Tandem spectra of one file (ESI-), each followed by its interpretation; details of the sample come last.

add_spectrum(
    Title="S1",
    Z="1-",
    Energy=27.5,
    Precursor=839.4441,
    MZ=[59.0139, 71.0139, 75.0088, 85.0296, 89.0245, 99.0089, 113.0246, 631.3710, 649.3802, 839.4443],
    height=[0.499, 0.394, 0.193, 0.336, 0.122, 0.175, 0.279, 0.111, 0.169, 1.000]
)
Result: C43H67O16-; most likely C43H68O16 as [M-H]-. No structure assigned.
Peaks: 59.0139 = C2H3O2-; 71.0139 = C3H3O2-; 75.0088 = C2H3O3-; 85.0296 = C4H5O2-; 89.0245 = C3H5O3-; 99.0089 = C4H3O3-; 113.0246 = C5H5O3-; 631.3710 = C32H55O12-; 649.3802 = C32H57O13-; 839.4443 = C43H67O16- (precursor)

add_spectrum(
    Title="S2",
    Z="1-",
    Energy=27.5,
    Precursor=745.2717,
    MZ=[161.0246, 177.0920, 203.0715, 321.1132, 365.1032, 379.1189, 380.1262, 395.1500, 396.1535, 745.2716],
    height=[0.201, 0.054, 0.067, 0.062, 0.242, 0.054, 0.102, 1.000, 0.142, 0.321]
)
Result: C37H45O16-; most likely C37H46O16 as [M-H]-. No structure assigned.
Peaks: 161.0246 = C9H5O3-; 177.0920 = C11H13O2-; 203.0715 = C12H11O3-; 321.1132 = C20H17O4-; 365.1032 = C21H17O6-; 379.1189 = C22H19O6-; 380.1262 = C22H20O6-•; 395.1500 = C23H23O6-; 745.2716 = C37H45O16- (precursor)

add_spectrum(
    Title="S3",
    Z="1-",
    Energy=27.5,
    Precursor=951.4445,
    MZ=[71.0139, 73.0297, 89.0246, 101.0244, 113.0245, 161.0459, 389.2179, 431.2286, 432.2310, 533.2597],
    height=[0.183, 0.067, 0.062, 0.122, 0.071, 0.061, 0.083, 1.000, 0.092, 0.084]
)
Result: Composition C44H71O22-; not identified further.
Peaks: 71.0139 = C3H3O2-; 73.0297 = C3H5O2-; 89.0246 = C3H5O3-; 101.0244 = C4H5O3-; 113.0245 = C5H5O3-; 161.0459 = C6H9O5-; 389.2179 = C19H33O8-; 431.2286 = C21H35O9-; 533.2597 = C25H41O12-

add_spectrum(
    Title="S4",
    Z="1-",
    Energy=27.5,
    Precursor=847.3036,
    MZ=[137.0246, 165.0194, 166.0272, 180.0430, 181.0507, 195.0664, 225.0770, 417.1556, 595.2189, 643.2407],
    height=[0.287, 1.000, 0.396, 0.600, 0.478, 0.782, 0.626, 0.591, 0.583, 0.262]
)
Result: C41H51O19-; most likely C41H52O19 as [M-H]-. No structure assigned. Likely class: Lignan glycosides.
Peaks: 137.0246 = C7H5O3-; 165.0194 = C8H5O4-; 166.0272 = C8H6O4-•; 180.0430 = C9H8O4-•; 181.0507 = C9H9O4-; 195.0664 = C10H11O4-; 225.0770 = C11H13O5-; 417.1556 = C22H25O8-; 595.2189 = C32H35O11-; 643.2407 = C33H39O13-

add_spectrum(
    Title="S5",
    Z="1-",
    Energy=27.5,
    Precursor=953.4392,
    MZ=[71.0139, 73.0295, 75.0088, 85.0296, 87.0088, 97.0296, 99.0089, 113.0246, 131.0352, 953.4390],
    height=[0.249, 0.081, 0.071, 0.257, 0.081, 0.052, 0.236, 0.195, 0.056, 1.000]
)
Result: C47H69O20-; most likely C47H70O20 as [M-H]-. No structure assigned. Likely class: Prenol lipids.
Peaks: 71.0139 = C3H3O2-; 73.0295 = C3H5O2-; 75.0088 = C2H3O3-; 85.0296 = C4H5O2-; 87.0088 = C3H3O3-; 97.0296 = C5H5O2-; 99.0089 = C4H3O3-; 113.0246 = C5H5O3-; 131.0352 = C5H7O4-; 953.4390 = C47H69O20- (precursor)

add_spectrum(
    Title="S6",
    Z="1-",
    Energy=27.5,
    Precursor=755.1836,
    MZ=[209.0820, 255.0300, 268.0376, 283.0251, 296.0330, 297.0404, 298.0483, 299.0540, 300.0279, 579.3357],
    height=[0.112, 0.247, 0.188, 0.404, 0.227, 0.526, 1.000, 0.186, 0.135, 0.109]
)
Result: C36H35O18-; most likely C36H36O18 as [M-H]-. No structure assigned.
Peaks: 209.0820 = C11H13O4-; 268.0376 = C15H8O5-•; 297.0404 = C16H9O6-; 298.0483 = C16H10O6-•; 300.0279 = C15H8O7-•

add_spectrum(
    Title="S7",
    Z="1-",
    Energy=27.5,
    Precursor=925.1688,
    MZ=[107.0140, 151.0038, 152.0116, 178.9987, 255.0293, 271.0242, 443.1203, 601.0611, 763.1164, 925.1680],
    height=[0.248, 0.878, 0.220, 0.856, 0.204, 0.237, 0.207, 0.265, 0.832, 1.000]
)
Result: C42H37O24-; most likely C42H38O24 as [M-H]-. No structure assigned.
Peaks: 152.0116 = C7H4O4-•; 443.1203 = C19H23O12-; 763.1164 = C36H27O19-; 925.1680 = C42H37O24- (precursor)

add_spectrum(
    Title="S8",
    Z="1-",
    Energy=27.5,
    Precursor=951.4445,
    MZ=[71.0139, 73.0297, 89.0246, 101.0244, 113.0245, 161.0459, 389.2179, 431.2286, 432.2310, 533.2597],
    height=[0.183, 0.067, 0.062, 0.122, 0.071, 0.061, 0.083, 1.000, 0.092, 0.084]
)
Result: Composition C44H71O22-; not identified further.
Peaks: 71.0139 = C3H3O2-; 73.0297 = C3H5O2-; 89.0246 = C3H5O3-; 101.0244 = C4H5O3-; 113.0245 = C5H5O3-; 161.0459 = C6H9O5-; 389.2179 = C19H33O8-; 431.2286 = C21H35O9-; 533.2597 = C25H41O12-

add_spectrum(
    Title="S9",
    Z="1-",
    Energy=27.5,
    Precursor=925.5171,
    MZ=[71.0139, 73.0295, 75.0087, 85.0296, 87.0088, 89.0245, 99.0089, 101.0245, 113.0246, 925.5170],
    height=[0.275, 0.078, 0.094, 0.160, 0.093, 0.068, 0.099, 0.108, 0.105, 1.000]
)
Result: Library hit: CC1OC(OC2C(OC3C(OC4CCC5(C)C(CCC6(C)C5CC=C5C7CC(C)(C)CC(O)C7(C)CCC56C)C4(C)C)OC(C(=O)O)C(O)C3O)OC(CO)C(O)C2O)C(O)C(O)C1O; C48H78O17; [M-H]-. Regioisomers cannot be ruled out by MS2. Class: Lipids and lipid-like molecules > Prenol lipids.
Peaks: 71.0139 = C3H3O2-; 73.0295 = C3H5O2-; 75.0087 = C2H3O3-; 85.0296 = C4H5O2-; 87.0088 = C3H3O3-; 89.0245 = C3H5O3-; 99.0089 = C4H3O3-; 101.0245 = C4H5O3-; 113.0246 = C5H5O3-; 925.5170 = C48H77O17- (precursor)

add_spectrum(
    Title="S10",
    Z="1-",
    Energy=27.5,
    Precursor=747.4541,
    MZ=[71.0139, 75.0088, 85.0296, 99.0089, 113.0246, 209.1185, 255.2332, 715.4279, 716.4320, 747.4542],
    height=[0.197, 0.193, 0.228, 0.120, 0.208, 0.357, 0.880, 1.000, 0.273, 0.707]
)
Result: C38H67O14-; most likely C38H68O14 as [M-H]-. No structure assigned.
Peaks: 71.0139 = C3H3O2-; 75.0088 = C2H3O3-; 85.0296 = C4H5O2-; 99.0089 = C4H3O3-; 113.0246 = C5H5O3-; 209.1185 = C12H17O3-; 255.2332 = C16H31O2-; 715.4279 = C37H63O13- (CH4O lost); 747.4542 = C38H67O14- (precursor)

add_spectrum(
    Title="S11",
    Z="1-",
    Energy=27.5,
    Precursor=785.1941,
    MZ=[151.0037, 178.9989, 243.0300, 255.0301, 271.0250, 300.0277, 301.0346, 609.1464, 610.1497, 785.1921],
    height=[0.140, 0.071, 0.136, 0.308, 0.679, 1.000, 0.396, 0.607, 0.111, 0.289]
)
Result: C37H37O19-; most likely C37H38O19 as [M-H]-. No structure assigned. Likely class: Flavonoids.
Peaks: 243.0300 = C13H7O5-; 300.0277 = C15H8O7-•; 609.1464 = C27H29O16-; 785.1921 = C37H37O19- (precursor)

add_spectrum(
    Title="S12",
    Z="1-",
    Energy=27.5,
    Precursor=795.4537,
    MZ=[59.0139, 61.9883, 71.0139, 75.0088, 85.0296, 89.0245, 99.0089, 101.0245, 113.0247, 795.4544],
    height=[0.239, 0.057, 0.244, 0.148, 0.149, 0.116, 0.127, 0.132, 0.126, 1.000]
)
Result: Composition C42H67O14-; not identified further. Likely class: Prenol lipids.
Peaks: 59.0139 = C2H3O2-; 71.0139 = C3H3O2-; 75.0088 = C2H3O3-; 85.0296 = C4H5O2-; 89.0245 = C3H5O3-; 99.0089 = C4H3O3-; 101.0245 = C4H5O3-; 113.0247 = C5H5O3-; 795.4544 = C42H67O14- (precursor)

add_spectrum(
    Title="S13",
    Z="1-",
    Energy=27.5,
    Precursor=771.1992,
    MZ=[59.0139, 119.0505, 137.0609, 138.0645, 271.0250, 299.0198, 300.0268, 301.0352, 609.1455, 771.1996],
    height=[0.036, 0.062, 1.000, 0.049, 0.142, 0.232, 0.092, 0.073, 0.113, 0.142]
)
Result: C33H39O21-; most likely C33H40O21 as [M-H]-. No structure assigned. Likely class: Flavonoids.
Ranked candidates for C33H40O21 [M-H]-: CC1OC(OC2C(Oc3c(-c4ccc(O)c(O)c4)oc4cc(OC5OC(CO)C(O)C(O)C5O)cc(O)c4c3=O)OC(CO)C(O)C2O)C(O)C(O)C1O 0.25; CC1OC(OCC2OC(Oc3c(-c4ccc(O)cc4)oc4cc(O)c(OC5OC(CO)C(O)C(O)C5O)c(O)c4c3=O)C(O)C(O)C2O)C(O)C(O)C1O 0.14; Quercetin 3-galactoside-7-neohesperidoside, CC1OC(OC2C(Oc3cc(O)c4c(=O)c(OC5OC(CO)C(O)C(O)C5O)c(-c5ccc(O)c(O)c5)oc4c3)OC(CO)C(O)C2O)C(O)C(O)C1O 0.12; quercetin 3-rutinoside-7-galactoside, CC1OC(OCC2OC(Oc3c(-c4ccc(O)c(O)c4)oc4cc(OC5OC(CO)C(O)C(O)C5O)cc(O)c4c3=O)C(O)C(O)C2O)C(O)C(O)C1O 0.11; CC1OC(Oc2c(-c3ccc(O)c(O)c3)oc3cc(OC4OC(CO)C(O)C(O)C4O)cc(O)c3c2=O)C(OC2OC(CO)C(O)C(O)C2O)C(O)C1O 0.08; none of these 0.30
Peaks: 119.0505 = C8H7O-; 137.0609 = C8H9O2-; 301.0352 = C15H9O7-; 609.1455 = C27H29O16-; 771.1996 = C33H39O21- (precursor)

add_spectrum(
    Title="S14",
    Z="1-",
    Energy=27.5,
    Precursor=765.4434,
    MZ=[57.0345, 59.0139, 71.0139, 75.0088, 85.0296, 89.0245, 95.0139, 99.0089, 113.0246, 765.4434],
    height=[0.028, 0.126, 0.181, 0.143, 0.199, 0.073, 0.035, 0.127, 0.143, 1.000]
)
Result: Composition C41H65O13-; not identified further. Likely class: Prenol lipids.
Peaks: 57.0345 = C3H5O-; 59.0139 = C2H3O2-; 71.0139 = C3H3O2-; 75.0088 = C2H3O3-; 85.0296 = C4H5O2-; 89.0245 = C3H5O3-; 95.0139 = C5H3O2-; 99.0089 = C4H3O3-; 113.0246 = C5H5O3-; 765.4434 = C41H65O13- (precursor)

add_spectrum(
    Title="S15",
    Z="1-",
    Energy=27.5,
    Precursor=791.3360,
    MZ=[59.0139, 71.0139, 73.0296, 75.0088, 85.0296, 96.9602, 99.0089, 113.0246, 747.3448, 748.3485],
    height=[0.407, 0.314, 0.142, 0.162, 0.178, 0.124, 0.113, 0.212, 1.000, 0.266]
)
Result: C36H55O19-; most likely C36H56O19 as [M-H]-. No structure assigned.
Peaks: 59.0139 = C2H3O2-; 71.0139 = C3H3O2-; 73.0296 = C3H5O2-; 75.0088 = C2H3O3-; 85.0296 = C4H5O2-; 99.0089 = C4H3O3-; 113.0246 = C5H5O3-; 747.3448 = C35H55O17- (CO2 lost)

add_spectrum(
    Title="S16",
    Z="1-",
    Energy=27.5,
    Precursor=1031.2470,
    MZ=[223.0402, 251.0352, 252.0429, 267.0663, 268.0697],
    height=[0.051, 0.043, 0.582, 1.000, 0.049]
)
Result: Composition C50H47O24-; not identified further. Likely class: Isoflavonoids.
Ranked candidates for C25H24O12 [2M-H]-: 6'-Malonyl Ononin, COc1ccc(-c2coc3cc(OC4OC(COC(=O)CC(=O)O)C(O)C(O)C4O)ccc3c2=O)cc1 0.30; none of these 0.70
Peaks: 252.0429 = C15H8O4-•; 267.0663 = C16H11O4-

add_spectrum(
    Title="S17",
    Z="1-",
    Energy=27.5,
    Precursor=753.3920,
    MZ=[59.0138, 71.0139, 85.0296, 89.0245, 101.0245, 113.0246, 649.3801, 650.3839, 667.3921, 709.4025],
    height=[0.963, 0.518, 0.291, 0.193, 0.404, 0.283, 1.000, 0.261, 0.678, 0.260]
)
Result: C35H61O17-; most likely C35H62O17 as [M-H]-. No structure assigned.
Peaks: 59.0138 = C2H3O2-; 71.0139 = C3H3O2-; 85.0296 = C4H5O2-; 89.0245 = C3H5O3-; 101.0245 = C4H5O3-; 113.0246 = C5H5O3-; 649.3801 = C32H57O13-; 667.3921 = C32H59O14- (C3H2O3 lost); 709.4025 = C34H61O15- (CO2 lost)

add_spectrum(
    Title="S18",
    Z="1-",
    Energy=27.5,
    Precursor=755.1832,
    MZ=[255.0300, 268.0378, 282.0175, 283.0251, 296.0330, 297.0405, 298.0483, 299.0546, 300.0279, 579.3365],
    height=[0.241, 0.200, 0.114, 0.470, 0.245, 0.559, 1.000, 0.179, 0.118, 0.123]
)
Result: C36H35O18-; most likely C36H36O18 as [M-H]-. No structure assigned.
Peaks: 268.0378 = C15H8O5-•; 297.0405 = C16H9O6-; 298.0483 = C16H10O6-•; 300.0279 = C15H8O7-•

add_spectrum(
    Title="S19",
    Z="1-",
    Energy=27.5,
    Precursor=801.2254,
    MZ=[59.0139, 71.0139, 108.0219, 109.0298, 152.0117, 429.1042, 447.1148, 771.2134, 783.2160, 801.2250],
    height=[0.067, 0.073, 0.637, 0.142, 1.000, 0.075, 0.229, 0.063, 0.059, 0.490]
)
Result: C38H41O19-; most likely C38H42O19 as [M-H]-. No structure assigned.
Peaks: 59.0139 = C2H3O2-; 71.0139 = C3H3O2-; 108.0219 = C6H4O2-•; 109.0298 = C6H5O2-; 152.0117 = C7H4O4-•; 429.1042 = C18H21O12-; 447.1148 = C18H23O13-; 771.2134 = C37H39O18- (CH2O lost); 783.2160 = C38H39O18- (H2O lost); 801.2250 = C38H41O19- (precursor)

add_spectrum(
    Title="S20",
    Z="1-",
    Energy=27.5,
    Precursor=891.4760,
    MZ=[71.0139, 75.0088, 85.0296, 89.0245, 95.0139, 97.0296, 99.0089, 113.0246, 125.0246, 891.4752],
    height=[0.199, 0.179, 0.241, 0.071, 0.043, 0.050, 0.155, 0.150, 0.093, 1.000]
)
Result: C47H71O16-; most likely C47H72O16 as [M-H]-. No structure assigned.
Peaks: 71.0139 = C3H3O2-; 75.0088 = C2H3O3-; 85.0296 = C4H5O2-; 89.0245 = C3H5O3-; 95.0139 = C5H3O2-; 97.0296 = C5H5O2-; 99.0089 = C4H3O3-; 113.0246 = C5H5O3-; 125.0246 = C6H5O3-; 891.4752 = C47H71O16- (precursor)

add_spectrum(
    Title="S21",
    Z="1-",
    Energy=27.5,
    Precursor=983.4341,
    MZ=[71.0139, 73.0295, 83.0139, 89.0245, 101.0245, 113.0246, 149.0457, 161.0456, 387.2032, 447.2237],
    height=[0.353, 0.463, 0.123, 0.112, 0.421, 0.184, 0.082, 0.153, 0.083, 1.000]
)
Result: Composition C44H71O24-; not identified further.
Peaks: 71.0139 = C3H3O2-; 73.0295 = C3H5O2-; 83.0139 = C4H3O2-; 89.0245 = C3H5O3-; 101.0245 = C4H5O3-; 113.0246 = C5H5O3-; 149.0457 = C5H9O5-; 161.0456 = C6H9O5-; 387.2032 = C19H31O8-; 447.2237 = C21H35O10-

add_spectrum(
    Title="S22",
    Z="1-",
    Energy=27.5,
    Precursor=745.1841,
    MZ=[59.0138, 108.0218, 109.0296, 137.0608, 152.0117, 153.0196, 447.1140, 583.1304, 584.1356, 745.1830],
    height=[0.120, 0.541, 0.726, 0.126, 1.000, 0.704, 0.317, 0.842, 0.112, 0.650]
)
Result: C31H37O21-; most likely C31H38O21 as [M-H]-. No structure assigned.
Peaks: 59.0138 = C2H3O2-; 108.0218 = C6H4O2-•; 109.0296 = C6H5O2-; 137.0608 = C8H9O2-; 152.0117 = C7H4O4-•; 153.0196 = C7H5O4-; 447.1140 = C18H23O13-; 583.1304 = C25H27O16-; 745.1830 = C31H37O21- (precursor)

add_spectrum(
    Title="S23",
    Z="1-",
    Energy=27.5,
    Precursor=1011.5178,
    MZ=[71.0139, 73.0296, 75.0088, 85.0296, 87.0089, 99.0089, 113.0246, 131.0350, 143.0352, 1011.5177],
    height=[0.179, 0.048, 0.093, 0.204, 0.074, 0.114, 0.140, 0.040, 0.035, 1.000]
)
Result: C51H79O20-; most likely C51H80O20 as [M-H]-. No structure assigned.
Ranked candidates for C51H80O20 [M-H]-: CC1OC(OC2C(OC3C(OC4CCC5(C)C(CCC6(C)C5CC=C5C7CC(C)(C)CC(OC=CC(=O)O)C7(C)CCC56C)C4(C)CO)OC(C(=O)O)C(O)C3O)OC(CO)C(O)C2O)C(O)C(O)C1O 0.16; none of these 0.84
Peaks: 71.0139 = C3H3O2-; 73.0296 = C3H5O2-; 75.0088 = C2H3O3-; 85.0296 = C4H5O2-; 87.0089 = C3H3O3-; 99.0089 = C4H3O3-; 113.0246 = C5H5O3-; 131.0350 = C5H7O4-; 143.0352 = C6H7O4-; 1011.5177 = C51H79O20- (precursor)

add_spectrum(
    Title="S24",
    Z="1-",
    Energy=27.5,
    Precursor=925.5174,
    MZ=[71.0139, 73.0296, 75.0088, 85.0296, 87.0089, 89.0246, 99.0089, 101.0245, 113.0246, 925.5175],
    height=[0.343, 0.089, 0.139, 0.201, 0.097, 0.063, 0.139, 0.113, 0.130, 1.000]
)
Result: Level 2: C48H78O17 | [M-H]- | CC1OC(OC2C(OC3C(OC4CCC5(C)C(CCC6(C)C5CC=C5C7CC(C)(C)CC(O)C7(C)CCC56C)C4(C)C)OC(C(=O)O)C(O)C3O)OC(CO)C(O)C2O)C(O)C(O)C1O A positional isomer or stereoisomer could give the same spectrum. Class: Lipids and lipid-like molecules / Prenol lipids.
Peaks: 71.0139 = C3H3O2-; 73.0296 = C3H5O2-; 75.0088 = C2H3O3-; 85.0296 = C4H5O2-; 87.0089 = C3H3O3-; 89.0246 = C3H5O3-; 99.0089 = C4H3O3-; 101.0245 = C4H5O3-; 113.0246 = C5H5O3-; 925.5175 = C48H77O17- (precursor)

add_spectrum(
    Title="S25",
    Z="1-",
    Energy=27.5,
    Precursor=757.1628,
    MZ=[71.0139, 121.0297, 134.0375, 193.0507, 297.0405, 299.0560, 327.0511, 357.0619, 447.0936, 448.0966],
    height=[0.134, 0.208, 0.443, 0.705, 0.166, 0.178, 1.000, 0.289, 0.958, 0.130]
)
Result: C35H33O19-; most likely C35H34O19 as [M-H]-. No structure assigned.
Peaks: 71.0139 = C3H3O2-; 121.0297 = C7H5O2-; 134.0375 = C8H6O2-•; 193.0507 = C10H9O4-; 297.0405 = C16H9O6-; 299.0560 = C16H11O6-; 327.0511 = C17H11O7-; 357.0619 = C18H13O8-; 447.0936 = C21H19O11-

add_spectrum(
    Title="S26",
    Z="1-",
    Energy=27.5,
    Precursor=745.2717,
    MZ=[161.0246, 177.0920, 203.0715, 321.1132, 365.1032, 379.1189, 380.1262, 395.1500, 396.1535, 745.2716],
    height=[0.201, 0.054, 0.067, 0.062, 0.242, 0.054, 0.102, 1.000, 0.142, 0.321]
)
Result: C37H45O16-; most likely C37H46O16 as [M-H]-. No structure assigned.
Peaks: 161.0246 = C9H5O3-; 177.0920 = C11H13O2-; 203.0715 = C12H11O3-; 321.1132 = C20H17O4-; 365.1032 = C21H17O6-; 379.1189 = C22H19O6-; 380.1262 = C22H20O6-•; 395.1500 = C23H23O6-; 745.2716 = C37H45O16- (precursor)

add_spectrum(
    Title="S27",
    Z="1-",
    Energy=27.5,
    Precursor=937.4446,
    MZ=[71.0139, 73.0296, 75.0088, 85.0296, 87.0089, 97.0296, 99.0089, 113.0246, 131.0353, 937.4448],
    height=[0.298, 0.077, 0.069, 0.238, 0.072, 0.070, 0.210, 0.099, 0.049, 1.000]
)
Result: C47H69O19-; most likely C47H70O19 as [M-H]-. No structure assigned.
Peaks: 71.0139 = C3H3O2-; 73.0296 = C3H5O2-; 75.0088 = C2H3O3-; 85.0296 = C4H5O2-; 87.0089 = C3H3O3-; 97.0296 = C5H5O2-; 99.0089 = C4H3O3-; 113.0246 = C5H5O3-; 131.0353 = C5H7O4-; 937.4448 = C47H69O19- (precursor)

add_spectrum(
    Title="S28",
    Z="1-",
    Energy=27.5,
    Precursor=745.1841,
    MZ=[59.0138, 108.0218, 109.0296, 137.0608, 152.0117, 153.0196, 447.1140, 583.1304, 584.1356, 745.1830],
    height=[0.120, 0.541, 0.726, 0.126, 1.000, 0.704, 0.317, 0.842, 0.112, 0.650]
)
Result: C31H37O21-; most likely C31H38O21 as [M-H]-. No structure assigned.
Peaks: 59.0138 = C2H3O2-; 108.0218 = C6H4O2-•; 109.0296 = C6H5O2-; 137.0608 = C8H9O2-; 152.0117 = C7H4O4-•; 153.0196 = C7H5O4-; 447.1140 = C18H23O13-; 583.1304 = C25H27O16-; 745.1830 = C31H37O21- (precursor)

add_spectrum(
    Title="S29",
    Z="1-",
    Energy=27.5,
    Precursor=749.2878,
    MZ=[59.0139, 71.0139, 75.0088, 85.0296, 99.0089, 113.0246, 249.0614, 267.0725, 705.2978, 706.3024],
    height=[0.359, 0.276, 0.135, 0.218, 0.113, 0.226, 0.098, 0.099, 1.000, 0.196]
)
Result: Composition C33H49O19-; not identified further.
Peaks: 59.0139 = C2H3O2-; 71.0139 = C3H3O2-; 75.0088 = C2H3O3-; 85.0296 = C4H5O2-; 99.0089 = C4H3O3-; 113.0246 = C5H5O3-; 249.0614 = C9H13O8-; 267.0725 = C9H15O9-; 705.2978 = C32H49O17- (CO2 lost)

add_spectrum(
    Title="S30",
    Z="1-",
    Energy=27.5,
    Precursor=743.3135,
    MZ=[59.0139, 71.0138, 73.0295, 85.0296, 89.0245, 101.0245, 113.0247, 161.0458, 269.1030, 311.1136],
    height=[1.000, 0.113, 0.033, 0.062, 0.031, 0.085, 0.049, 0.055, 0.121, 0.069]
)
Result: Best ion formula, uncertain: C35H51O17-.
Peaks: 59.0139 = C2H3O2-; 71.0138 = C3H3O2-; 85.0296 = C4H5O2-; 101.0245 = C4H5O3-; 113.0247 = C5H5O3-; 161.0458 = C6H9O5-; 269.1030 = C13H17O6-; 311.1136 = C15H19O7-

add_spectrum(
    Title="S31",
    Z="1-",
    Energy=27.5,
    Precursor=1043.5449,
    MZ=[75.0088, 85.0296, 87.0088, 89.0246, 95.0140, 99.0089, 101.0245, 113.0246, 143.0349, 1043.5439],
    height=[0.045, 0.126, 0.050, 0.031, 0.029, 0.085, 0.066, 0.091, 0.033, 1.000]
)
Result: C52H83O21-; most likely C52H84O21 as [M-H]-. No structure assigned.
Peaks: 75.0088 = C2H3O3-; 85.0296 = C4H5O2-; 87.0088 = C3H3O3-; 89.0246 = C3H5O3-; 95.0140 = C5H3O2-; 99.0089 = C4H3O3-; 101.0245 = C4H5O3-; 113.0246 = C5H5O3-; 143.0349 = C6H7O4-; 1043.5439 = C52H83O21- (precursor)

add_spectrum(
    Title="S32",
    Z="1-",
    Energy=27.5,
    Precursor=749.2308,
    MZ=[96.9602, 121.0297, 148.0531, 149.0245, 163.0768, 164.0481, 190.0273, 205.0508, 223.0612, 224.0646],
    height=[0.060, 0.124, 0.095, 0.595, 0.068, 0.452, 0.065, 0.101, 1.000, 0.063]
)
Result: C35H41O18-; most likely C35H42O18 as [M-H]-. No structure assigned.
Peaks: 121.0297 = C7H5O2-; 149.0245 = C8H5O3-; 163.0768 = C10H11O2-; 164.0481 = C9H8O3-•; 205.0508 = C11H9O4-; 223.0612 = C11H11O5-

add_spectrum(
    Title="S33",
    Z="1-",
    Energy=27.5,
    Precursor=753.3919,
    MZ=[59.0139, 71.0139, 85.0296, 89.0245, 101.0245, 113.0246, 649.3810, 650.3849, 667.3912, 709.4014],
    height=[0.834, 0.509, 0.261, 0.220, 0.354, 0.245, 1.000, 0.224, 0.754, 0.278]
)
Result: Composition C35H61O17-; not identified further.
Peaks: 59.0139 = C2H3O2-; 71.0139 = C3H3O2-; 85.0296 = C4H5O2-; 89.0245 = C3H5O3-; 101.0245 = C4H5O3-; 113.0246 = C5H5O3-; 649.3810 = C32H57O13-; 667.3912 = C32H59O14- (C3H2O3 lost); 709.4014 = C34H61O15- (CO2 lost)

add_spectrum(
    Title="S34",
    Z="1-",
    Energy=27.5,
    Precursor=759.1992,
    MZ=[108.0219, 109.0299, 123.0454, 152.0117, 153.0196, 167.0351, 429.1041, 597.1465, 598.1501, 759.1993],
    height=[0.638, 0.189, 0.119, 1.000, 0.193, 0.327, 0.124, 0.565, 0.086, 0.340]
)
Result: C32H39O21-; most likely C32H40O21 as [M-H]-. No structure assigned. Likely class: Tannins.
Ranked candidates for C32H40O21 [M-H]-: COc1cc(C(=O)OCC2(O)COC(OC3C(Oc4ccc(O)c(C(=O)O)c4)OC(CO)C(O)C3O)C2O)ccc1OC1OC(CO)C(O)C(O)C1O (in silico) 0.13; COc1cc(C(=O)OCC2(O)COC(OC3C(Oc4ccc(O)c(C(=O)OC5OC(CO)C(O)C(O)C5O)c4)OC(CO)C(O)C3O)C2O)ccc1O (in silico) 0.04; none of these 0.83
Peaks: 108.0219 = C6H4O2-•; 109.0299 = C6H5O2-; 123.0454 = C7H7O2-; 152.0117 = C7H4O4-•; 153.0196 = C7H5O4-; 167.0351 = C8H7O4-; 429.1041 = C18H21O12-; 597.1465 = C26H29O16-; 759.1993 = C32H39O21- (precursor)

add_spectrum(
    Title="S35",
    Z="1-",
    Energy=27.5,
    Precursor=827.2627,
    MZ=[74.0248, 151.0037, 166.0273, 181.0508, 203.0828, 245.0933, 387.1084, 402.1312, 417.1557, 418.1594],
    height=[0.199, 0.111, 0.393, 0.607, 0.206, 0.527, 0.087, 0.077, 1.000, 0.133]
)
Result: C37H47O21-; most likely C37H48O21 as [M-H]-. No structure assigned. Likely class: Lignan glycosides.
Ranked candidates for C37H48O21 [M-H]-: COc1cc(C2OCC3C(c4cc(OC)c(OC5OC(COC(=O)CC(=O)O)C(O)C(O)C5O)c(OC)c4)OCC23)cc(OC)c1OC1OC(CO)C(O)C(O)C1O (in silico) 0.15; none of these 0.85
Peaks: 166.0273 = C8H6O4-•; 181.0508 = C9H9O4-; 387.1084 = C20H19O8-; 417.1557 = C22H25O8-

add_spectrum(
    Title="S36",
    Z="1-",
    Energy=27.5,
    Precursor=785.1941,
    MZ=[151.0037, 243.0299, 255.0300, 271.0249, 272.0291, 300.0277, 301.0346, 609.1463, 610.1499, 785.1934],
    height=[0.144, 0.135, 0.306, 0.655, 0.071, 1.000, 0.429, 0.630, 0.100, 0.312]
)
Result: C37H37O19-; most likely C37H38O19 as [M-H]-. No structure assigned. Likely class: Flavonoids.
Peaks: 243.0299 = C13H7O5-; 300.0277 = C15H8O7-•; 609.1463 = C27H29O16-; 785.1934 = C37H37O19- (precursor)

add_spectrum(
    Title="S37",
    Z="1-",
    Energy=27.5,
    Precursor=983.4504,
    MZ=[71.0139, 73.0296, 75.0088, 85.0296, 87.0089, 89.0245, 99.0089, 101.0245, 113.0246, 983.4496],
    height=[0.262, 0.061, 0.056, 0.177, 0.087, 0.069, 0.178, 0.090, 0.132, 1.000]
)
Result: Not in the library, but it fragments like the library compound (CC1(C)CC2C3=CCC4C5(C)CCC(OC6OC(C(=O)O)C(O)C(O)C6OC6OC(CO)C(O)C(O)C6O)C(C)(C)C5CCC4(C)C3(C)C=CC2(C(=O)O)CC1OC1OC(CO)C(O)C(O)C1O) offset by +13.9793 = +O -H2. 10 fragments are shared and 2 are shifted. Likely C48H72O21, observed as [M-H]-. The formula is firmer than the structure.
Peaks: 71.0139 = C3H3O2-; 73.0296 = C3H5O2-; 75.0088 = C2H3O3-; 85.0296 = C4H5O2-; 87.0089 = C3H3O3-; 89.0245 = C3H5O3-; 99.0089 = C4H3O3-; 101.0245 = C4H5O3-; 113.0246 = C5H5O3-; 983.4496 = C48H71O21- (precursor)

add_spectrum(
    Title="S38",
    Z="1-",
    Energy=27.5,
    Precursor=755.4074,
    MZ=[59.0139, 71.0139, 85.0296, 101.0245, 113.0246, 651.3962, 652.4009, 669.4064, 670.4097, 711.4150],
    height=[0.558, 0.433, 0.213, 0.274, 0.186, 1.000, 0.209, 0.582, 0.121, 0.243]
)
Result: C35H63O17-; most likely C35H64O17 as [M-H]-. No structure assigned.
Peaks: 59.0139 = C2H3O2-; 71.0139 = C3H3O2-; 85.0296 = C4H5O2-; 101.0245 = C4H5O3-; 113.0246 = C5H5O3-; 651.3962 = C32H59O13-; 669.4064 = C32H61O14- (C3H2O3 lost)

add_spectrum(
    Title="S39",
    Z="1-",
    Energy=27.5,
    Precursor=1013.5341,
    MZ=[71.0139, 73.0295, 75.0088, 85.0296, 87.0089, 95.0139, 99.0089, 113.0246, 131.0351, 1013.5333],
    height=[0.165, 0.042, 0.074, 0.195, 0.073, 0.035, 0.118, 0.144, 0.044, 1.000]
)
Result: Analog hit: a known compound | CC1OC(OC2C(OC3C(OC4CCC5(C)C(CCC6(C)C5CC=C5C7CC(C)(C)CC(O)C7(C)CCC56C)C4(C)C)OC(C(=O)O)C(O)C3O)OC(CO)C(O)C2O)C(O)C(O)C1O | [M+HCOO]- | delta +42.0106 | +C2H2O. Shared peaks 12, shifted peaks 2. Likely C50H80O18, observed as [M+HCOO]-. Treat the relationship as a lead only.
Peaks: 71.0139 = C3H3O2-; 73.0295 = C3H5O2-; 75.0088 = C2H3O3-; 85.0296 = C4H5O2-; 87.0089 = C3H3O3-; 99.0089 = C4H3O3-; 113.0246 = C5H5O3-; 131.0351 = C5H7O4-; 1013.5333 = C51H81O20- (precursor)

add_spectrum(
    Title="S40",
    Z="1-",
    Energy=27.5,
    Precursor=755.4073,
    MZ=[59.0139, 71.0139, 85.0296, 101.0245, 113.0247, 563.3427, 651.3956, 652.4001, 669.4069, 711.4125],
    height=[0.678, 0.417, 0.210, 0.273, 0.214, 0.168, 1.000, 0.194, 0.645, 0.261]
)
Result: C35H63O17-; most likely C35H64O17 as [M-H]-. No structure assigned.
Peaks: 59.0139 = C2H3O2-; 71.0139 = C3H3O2-; 85.0296 = C4H5O2-; 101.0245 = C4H5O3-; 113.0247 = C5H5O3-; 651.3956 = C32H59O13-; 669.4069 = C32H61O14- (C3H2O3 lost)

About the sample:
Species named by the depositors: Amorpha fruticosa
Instrument: Q Exactive
Dataset: Reference metabolome of Amorpha fruticosa, several tissues, redundant spectra removed
